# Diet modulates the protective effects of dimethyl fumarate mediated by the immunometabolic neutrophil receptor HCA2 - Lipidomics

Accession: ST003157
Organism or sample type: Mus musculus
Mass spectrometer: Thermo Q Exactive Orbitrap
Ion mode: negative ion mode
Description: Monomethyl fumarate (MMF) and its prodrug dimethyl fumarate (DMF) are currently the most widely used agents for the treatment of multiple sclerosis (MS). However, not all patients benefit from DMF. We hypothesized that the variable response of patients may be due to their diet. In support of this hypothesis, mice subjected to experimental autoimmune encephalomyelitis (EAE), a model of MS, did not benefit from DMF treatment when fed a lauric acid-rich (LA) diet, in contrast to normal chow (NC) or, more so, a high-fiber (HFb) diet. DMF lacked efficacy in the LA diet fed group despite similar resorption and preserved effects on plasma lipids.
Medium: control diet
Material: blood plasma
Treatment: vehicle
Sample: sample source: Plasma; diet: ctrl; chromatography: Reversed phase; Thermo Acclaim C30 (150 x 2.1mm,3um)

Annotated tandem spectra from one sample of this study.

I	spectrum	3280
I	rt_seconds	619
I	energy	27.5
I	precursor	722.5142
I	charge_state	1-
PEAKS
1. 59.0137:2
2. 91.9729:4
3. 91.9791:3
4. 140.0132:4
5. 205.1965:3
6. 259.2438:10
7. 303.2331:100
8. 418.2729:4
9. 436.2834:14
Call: Likely formula C41H74NO7P ([M-H]-, ion C41H73NO7P-).
Fragment ions: 436.2834 C21H43NO6P-; 418.2729 C21H41NO5P-; 303.2331 C20H31O2-; 259.2438 C19H31-; 140.0132 C2H7NO4P-

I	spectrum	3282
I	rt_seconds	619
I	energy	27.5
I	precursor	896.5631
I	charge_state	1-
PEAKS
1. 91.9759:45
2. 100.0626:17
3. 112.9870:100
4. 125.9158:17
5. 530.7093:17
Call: Not annotated.

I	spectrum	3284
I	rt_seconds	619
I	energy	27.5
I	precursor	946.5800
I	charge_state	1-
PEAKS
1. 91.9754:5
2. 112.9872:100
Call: Ion formula C50H86NNaO12P-; adduct and structure open. Another ion of the same compound would help confirm this.

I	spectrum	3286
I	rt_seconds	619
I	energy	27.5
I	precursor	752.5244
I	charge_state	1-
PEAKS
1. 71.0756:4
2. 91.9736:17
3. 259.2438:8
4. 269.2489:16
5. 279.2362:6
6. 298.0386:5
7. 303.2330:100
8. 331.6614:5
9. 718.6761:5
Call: Likely formula C42H76NO8P ([M-H]-, ion C42H75NO8P-).
Fragment ions: 303.2330 C20H31O2-; 269.2489 C17H33O2-; 259.2438 C19H31-

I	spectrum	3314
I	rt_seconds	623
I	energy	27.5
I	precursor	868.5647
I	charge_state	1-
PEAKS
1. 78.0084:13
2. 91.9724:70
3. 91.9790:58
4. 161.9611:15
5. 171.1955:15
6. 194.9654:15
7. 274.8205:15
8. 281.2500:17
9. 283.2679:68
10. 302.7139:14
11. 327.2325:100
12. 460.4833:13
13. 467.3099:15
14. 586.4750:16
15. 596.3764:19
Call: No annotation.

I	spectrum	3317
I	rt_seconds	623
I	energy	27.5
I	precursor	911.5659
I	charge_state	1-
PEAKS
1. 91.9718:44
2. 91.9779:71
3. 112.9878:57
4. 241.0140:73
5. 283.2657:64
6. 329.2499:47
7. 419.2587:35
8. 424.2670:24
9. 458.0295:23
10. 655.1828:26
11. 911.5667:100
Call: [M-H]- of PI 18:0_22:5, C49H85O13P (rule-based lipid annotation).
Fragment ions: 911.5667 precursor; 329.2499 C22H33O2-; 283.2657 C18H35O2-; 112.9878 C4HO4-

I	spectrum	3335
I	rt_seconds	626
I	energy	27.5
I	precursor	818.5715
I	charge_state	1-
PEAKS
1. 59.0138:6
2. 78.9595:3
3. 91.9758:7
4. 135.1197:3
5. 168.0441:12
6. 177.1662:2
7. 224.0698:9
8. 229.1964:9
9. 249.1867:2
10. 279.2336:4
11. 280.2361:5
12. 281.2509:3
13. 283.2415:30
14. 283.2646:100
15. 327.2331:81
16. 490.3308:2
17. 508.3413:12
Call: Likely formula C47H82NO8P ([M-H]-, ion C47H81NO8P-). Class: Glycerophospholipids.
Fragment ions: 283.2646 C18H35O2-; 279.2336 C18H31O2-; 229.1964 C17H25-; 224.0698 C7H15NO5P-; 168.0441 C4H11NO4P-; 59.0138 C2H3O2-
Structure candidates for C47H82NO8P [M-H]-, most likely first: CCC=CCC=CCC=CCC=CCC=CCC=CCCC(=O)OC(COC(=O)CCCCCCCCCCCCCCCCC)COP(=O)(O)OCCN(C)C 30%; CCC=CCC=CCC=CCC=CCC=CCC=CCCC(=O)OCC(COP(=O)(O)OCCN(C)C)OC(=O)CCCCCCCCCCCCCCCCC 18%; something else 52%

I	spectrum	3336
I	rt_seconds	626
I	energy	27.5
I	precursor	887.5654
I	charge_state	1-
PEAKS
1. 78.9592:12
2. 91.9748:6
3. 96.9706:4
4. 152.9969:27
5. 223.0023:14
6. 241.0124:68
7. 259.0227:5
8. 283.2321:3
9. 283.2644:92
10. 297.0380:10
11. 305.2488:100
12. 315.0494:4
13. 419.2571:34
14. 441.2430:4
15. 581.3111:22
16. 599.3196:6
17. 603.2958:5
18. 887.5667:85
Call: PI 18:0_20:3, C47H85O13P, [M-H]-; phosphatidylinositol by its class-specific fragments. Chain lengths come from the fragments; sn-positions and double-bond positions are open.
Fragment ions: 887.5667 precursor; 603.2958 C29H48O11P-; 599.3196 C27H52O12P-; 581.3111 C27H50O11P-; 419.2571 C21H40O6P-; 315.0494 C9H16O10P-; 305.2488 C20H33O2-; 297.0380 C9H14O9P-; 283.2644 C18H35O2-; 259.0227 C6H12O9P-; 241.0124 C6H10O8P-; 223.0023 C6H8O7P-; 152.9969 C3H6O5P-; 78.9592 O3P-
